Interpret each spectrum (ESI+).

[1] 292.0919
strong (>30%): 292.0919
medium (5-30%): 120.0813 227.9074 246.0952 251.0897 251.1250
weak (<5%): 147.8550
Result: No annotation. RT = 13.0 min

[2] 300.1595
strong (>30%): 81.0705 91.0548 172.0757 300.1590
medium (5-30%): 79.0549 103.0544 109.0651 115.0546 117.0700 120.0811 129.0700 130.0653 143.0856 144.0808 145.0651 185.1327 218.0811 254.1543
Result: C18H22NO3+; most likely C18H21NO3 as [M+H]+. No structure assigned. RT = 13.1 min

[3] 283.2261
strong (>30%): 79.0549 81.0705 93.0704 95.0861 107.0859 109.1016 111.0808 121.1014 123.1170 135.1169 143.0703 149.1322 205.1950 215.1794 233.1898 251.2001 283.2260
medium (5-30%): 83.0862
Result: Composition C17H31O3+; not identified further. RT = 13.1 min

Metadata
Organism or sample type: Streptomyces clavuligerus
Mass spectrometer: Q Exactive
Sample metadata: extract: PBS; medium: SY; genotype: wild type
Data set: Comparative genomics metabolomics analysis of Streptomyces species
Keywords: Clavulanic acid, Streptomyces, Microbial metabolomics
MassIVE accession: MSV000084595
